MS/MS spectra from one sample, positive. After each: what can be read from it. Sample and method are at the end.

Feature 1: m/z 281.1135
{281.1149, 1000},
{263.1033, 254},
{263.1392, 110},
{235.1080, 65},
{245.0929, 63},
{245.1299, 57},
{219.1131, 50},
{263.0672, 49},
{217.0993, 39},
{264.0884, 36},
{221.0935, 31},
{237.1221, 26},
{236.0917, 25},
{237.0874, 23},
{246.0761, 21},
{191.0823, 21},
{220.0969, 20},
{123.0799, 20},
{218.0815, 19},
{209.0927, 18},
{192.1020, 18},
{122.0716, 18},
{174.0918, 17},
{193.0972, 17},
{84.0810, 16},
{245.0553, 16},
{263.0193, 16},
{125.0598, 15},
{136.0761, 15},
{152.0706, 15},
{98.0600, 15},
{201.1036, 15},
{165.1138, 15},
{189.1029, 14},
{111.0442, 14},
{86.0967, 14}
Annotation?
Main product ions: 263.1033 C13H15N2O4+, 245.0929 C13H13N2O3+, 235.1080 C12H15N2O3+. Composition C13H17N2O5+; not identified further. RT = 1.0 min

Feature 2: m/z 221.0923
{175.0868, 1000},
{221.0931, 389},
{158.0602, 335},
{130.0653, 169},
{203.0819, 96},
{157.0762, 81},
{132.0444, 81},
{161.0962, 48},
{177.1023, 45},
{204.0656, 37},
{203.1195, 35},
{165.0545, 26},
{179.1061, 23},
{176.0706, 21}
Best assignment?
Assigned ions: 175.0868 C10H11N2O+, 158.0602 C10H8NO+, 130.0653 C9H8N+. Composition C11H13N2O3+; not identified further. Class: Indoles and derivatives. RT = 1.9 min

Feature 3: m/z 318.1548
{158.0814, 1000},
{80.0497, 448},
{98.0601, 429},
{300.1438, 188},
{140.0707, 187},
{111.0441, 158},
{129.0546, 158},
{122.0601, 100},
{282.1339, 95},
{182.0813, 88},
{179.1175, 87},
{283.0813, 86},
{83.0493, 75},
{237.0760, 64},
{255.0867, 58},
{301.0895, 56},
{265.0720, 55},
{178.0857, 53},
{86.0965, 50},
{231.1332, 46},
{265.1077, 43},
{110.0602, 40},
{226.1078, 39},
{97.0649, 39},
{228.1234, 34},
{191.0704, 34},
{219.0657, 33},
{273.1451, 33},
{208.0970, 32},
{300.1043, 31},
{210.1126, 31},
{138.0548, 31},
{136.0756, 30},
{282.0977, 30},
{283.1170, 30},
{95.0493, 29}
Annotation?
Fragment formulas: 300.1438 C14H22NO6+, 158.0814 C7H12NO3+, 140.0707 C7H10NO2+, 111.0441 C6H7O2+, 98.0601 C5H8NO+, 80.0497 C5H6N+. Composition C14H24NO7+; not identified further. RT = 2.1 min

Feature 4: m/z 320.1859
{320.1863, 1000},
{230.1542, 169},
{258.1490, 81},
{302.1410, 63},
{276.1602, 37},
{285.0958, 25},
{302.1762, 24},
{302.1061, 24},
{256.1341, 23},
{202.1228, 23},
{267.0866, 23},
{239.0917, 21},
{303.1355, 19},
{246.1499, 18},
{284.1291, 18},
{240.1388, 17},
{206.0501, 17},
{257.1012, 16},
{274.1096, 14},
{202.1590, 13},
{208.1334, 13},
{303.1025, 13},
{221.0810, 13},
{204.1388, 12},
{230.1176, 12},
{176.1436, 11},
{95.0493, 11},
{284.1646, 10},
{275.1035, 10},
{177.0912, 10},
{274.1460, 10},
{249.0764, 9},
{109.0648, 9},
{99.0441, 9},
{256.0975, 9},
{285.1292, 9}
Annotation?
Fragment formulas: 302.1762 C18H24NO3+, 276.1602 C16H22NO3+, 258.1490 C16H20NO2+, 256.1341 C16H18NO2+, 230.1542 C15H20NO+, 202.1228 C13H16NO+. Composition C18H26NO4+; not identified further. RT = 2.7 min

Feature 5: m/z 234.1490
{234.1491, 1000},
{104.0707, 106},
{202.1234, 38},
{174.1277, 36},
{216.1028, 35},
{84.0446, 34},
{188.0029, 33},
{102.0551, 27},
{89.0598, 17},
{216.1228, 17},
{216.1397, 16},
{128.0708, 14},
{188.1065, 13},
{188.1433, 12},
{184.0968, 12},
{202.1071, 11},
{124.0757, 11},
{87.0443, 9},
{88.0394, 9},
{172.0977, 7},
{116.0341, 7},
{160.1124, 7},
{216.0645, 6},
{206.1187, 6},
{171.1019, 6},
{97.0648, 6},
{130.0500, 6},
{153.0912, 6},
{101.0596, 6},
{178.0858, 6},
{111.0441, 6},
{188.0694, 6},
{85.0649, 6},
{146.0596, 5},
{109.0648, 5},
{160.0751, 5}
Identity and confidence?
Peaks explained: 202.1234 C13H16NO+, 174.1277 C12H16N+, 128.0708 C6H10NO2+, 104.0707 C4H10NO2+, 102.0551 C4H8NO2+, 84.0446 C4H6NO+. Composition C14H20NO2+; not identified further. RT = 3.1 min

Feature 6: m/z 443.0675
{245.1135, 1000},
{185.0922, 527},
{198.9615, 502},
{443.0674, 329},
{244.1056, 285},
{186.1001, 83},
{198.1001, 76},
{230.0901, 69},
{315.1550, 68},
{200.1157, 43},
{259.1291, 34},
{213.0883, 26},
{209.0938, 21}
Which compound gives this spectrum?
No confident match or formula. RT = 3.3 min

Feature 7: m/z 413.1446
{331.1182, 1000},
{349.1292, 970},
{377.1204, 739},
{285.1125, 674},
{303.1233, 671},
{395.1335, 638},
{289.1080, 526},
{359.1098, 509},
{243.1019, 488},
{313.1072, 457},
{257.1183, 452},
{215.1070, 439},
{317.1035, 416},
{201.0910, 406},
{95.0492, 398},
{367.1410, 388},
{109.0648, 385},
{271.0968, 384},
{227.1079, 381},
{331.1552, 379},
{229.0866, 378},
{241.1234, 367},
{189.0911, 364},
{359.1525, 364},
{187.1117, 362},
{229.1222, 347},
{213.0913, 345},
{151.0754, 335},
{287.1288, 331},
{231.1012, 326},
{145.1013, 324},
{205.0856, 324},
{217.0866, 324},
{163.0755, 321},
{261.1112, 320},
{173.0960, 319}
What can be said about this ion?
Peaks explained: 349.1292 C18H21O7+, 331.1182 C18H19O6+, 285.1125 C17H17O4+. Likely formula C19H24O10 ([M+H]+, ion C19H25O10+). RT = 3.9 min

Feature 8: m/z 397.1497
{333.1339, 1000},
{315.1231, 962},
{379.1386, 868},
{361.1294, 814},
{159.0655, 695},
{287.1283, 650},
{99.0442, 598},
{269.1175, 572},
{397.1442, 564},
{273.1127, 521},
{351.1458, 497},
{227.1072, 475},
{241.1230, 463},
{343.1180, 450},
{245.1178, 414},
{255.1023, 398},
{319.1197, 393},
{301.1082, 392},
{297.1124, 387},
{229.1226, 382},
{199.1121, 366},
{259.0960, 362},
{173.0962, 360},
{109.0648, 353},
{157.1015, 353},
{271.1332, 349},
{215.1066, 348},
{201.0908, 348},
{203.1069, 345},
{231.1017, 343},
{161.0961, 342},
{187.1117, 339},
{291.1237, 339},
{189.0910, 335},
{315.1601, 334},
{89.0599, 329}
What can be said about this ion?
Unknown. RT = 4.3 min

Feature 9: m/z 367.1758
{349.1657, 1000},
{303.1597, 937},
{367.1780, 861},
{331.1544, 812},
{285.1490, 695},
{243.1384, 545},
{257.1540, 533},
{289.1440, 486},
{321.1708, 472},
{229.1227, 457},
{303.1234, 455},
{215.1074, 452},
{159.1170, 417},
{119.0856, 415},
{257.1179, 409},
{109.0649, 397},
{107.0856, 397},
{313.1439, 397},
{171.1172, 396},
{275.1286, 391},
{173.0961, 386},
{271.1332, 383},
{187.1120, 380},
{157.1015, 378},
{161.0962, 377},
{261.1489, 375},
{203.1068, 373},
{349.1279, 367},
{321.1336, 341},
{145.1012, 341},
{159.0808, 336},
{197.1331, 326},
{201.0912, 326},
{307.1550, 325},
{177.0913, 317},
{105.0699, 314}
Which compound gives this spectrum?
Unassigned. RT = 6.0 min

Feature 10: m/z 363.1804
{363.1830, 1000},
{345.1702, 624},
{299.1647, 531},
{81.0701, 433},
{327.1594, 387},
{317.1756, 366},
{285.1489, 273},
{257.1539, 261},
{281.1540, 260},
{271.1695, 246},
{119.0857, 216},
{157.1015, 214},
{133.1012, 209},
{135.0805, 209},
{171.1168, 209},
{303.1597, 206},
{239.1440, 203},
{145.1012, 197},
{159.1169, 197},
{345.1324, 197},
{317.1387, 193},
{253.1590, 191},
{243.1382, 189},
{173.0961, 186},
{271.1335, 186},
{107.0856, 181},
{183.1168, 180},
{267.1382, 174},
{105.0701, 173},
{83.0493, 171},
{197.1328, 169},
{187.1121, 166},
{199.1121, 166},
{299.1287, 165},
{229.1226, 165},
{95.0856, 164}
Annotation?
No annotation. RT = 6.6 min

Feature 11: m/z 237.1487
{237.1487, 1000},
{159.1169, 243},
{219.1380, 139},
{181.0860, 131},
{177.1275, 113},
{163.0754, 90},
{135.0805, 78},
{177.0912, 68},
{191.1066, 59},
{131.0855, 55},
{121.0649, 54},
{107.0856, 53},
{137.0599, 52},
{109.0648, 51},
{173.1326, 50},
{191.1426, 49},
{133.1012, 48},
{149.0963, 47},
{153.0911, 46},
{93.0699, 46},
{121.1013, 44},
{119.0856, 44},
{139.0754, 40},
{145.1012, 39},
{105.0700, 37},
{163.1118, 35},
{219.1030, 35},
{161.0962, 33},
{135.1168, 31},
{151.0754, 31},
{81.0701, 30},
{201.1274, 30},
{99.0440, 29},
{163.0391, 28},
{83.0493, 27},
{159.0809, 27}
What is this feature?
Fragments: 219.1380 C14H19O2+, 181.0860 C10H13O3+, 159.1169 C12H15+. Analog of Zerumbone epoxide (CC1=CCCC2(C)OC2CC(C)(C)C=CC1=O); mass difference +1.9793, +O -CH2. (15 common, 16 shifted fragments) That gives C14H20O3 ([M+H]+). The link is tentative. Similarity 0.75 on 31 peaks. RT = 6.7 min

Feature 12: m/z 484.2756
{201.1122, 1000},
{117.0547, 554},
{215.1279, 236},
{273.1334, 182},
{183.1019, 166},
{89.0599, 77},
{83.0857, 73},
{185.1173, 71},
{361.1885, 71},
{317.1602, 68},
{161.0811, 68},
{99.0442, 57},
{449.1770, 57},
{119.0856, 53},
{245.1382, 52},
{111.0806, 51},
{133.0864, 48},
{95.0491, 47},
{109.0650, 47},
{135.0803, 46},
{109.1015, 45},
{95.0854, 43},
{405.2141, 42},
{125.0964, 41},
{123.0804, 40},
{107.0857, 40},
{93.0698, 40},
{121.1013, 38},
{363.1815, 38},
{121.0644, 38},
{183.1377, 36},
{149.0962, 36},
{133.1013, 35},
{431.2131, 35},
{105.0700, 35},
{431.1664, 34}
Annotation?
Fragment formulas: 215.1279 C11H19O4+, 201.1122 C10H17O4+, 183.1019 C10H15O3+, 117.0547 C5H9O3+. Likely formula C21H38O11 ([M+NH4]+, ion C21H42NO11+). RT = 6.8 min

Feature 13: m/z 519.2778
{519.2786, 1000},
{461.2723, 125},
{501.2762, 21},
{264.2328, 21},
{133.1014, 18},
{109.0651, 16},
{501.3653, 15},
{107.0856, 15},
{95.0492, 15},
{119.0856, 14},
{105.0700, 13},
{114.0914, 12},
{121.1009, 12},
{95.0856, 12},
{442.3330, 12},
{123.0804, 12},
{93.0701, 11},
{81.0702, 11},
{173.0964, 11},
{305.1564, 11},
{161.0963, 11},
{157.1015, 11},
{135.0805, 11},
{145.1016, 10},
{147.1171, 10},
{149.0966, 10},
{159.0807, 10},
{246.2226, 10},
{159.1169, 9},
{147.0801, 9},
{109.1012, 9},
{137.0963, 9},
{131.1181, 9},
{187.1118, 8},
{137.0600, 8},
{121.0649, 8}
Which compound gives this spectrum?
Likely formula C23H44O11 ([M+Na]+, ion C23H44NaO11+). Another ion of the same compound would help confirm this. RT = 7.1 min

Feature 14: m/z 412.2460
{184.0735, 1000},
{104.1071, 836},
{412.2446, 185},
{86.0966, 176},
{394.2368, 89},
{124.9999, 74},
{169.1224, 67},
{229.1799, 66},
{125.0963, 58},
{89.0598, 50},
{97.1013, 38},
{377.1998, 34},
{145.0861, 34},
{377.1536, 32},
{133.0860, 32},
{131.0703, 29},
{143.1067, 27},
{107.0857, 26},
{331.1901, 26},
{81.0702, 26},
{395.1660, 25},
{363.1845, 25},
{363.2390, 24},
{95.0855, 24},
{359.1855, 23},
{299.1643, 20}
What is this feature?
Fragment formulas: 184.0735 C5H15NO4P+, 104.1071 C5H14NO+, 86.0966 C5H12N+. LPC 10:0, C18H38NO7P, [M+H]+; lysophosphatidylcholine by its class-specific fragments. RT = 7.5 min

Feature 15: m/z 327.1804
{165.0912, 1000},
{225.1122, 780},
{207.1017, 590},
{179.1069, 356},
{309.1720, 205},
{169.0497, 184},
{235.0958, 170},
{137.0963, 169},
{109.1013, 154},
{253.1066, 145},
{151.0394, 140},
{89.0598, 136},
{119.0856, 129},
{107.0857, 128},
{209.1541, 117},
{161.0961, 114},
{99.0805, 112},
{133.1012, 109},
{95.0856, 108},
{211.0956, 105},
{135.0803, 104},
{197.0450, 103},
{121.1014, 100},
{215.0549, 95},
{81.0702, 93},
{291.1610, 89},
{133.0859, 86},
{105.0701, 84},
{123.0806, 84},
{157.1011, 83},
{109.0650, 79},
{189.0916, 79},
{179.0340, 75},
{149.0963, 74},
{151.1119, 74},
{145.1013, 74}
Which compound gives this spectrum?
Likely formula C17H26O6 ([M+H]+, ion C17H27O6+). RT = 7.8 min

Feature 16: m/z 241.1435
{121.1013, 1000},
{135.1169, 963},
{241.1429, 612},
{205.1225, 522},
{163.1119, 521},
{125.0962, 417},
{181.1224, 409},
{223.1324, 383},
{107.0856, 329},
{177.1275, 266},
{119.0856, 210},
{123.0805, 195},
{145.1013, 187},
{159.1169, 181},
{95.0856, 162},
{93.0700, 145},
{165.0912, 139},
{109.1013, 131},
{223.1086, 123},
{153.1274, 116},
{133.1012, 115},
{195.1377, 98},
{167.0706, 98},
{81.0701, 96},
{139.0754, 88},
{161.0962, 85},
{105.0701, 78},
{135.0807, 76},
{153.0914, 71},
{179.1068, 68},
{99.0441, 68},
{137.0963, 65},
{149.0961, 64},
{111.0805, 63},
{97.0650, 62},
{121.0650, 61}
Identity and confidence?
Peaks explained: 135.1169 C10H15+, 121.1013 C9H13+. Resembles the [M+H]+ spectrum of 12-hydroxyjasmonic acid (O=C(O)CC1CCC(=O)C1CC=CCCO, m/z 227.1278); the precursor differs by +CH2. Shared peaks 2, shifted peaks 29. Likely C13H20O4, observed as [M+H]+. The formula is firmer than the structure. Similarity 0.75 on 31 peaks. RT = 8.0 min

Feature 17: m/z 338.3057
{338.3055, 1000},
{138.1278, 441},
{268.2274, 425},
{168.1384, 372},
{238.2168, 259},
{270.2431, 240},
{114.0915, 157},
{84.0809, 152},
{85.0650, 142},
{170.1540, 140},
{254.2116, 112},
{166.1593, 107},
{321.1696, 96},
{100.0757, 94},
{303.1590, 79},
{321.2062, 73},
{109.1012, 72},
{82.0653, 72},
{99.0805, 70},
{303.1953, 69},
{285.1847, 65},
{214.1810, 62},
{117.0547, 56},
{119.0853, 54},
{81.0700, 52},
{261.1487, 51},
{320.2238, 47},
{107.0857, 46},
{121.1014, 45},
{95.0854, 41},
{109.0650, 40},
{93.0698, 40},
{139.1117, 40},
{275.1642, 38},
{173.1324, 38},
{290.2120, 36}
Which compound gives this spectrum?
Peaks explained: 268.2274 C16H30NO2+, 168.1384 C10H18NO+, 138.1278 C9H16N+. Composition C21H40NO2+; not identified further. RT = 8.5 min

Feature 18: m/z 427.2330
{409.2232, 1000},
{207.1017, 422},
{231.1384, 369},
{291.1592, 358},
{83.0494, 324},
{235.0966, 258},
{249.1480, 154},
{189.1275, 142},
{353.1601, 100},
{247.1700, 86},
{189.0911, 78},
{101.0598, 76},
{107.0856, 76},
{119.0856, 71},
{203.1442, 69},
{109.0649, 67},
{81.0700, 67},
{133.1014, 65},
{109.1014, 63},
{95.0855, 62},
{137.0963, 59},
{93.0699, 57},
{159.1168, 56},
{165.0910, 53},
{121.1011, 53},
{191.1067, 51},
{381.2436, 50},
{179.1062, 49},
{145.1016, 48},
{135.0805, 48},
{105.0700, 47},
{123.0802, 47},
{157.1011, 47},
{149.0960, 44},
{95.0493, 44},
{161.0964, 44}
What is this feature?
Main product ions: 409.2232 C22H33O7+, 207.1017 C12H15O3+. Composition C22H35O8+; not identified further. RT = 8.6 min

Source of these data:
Source given for the study: environmental samples
MS platform: Q Exactive
This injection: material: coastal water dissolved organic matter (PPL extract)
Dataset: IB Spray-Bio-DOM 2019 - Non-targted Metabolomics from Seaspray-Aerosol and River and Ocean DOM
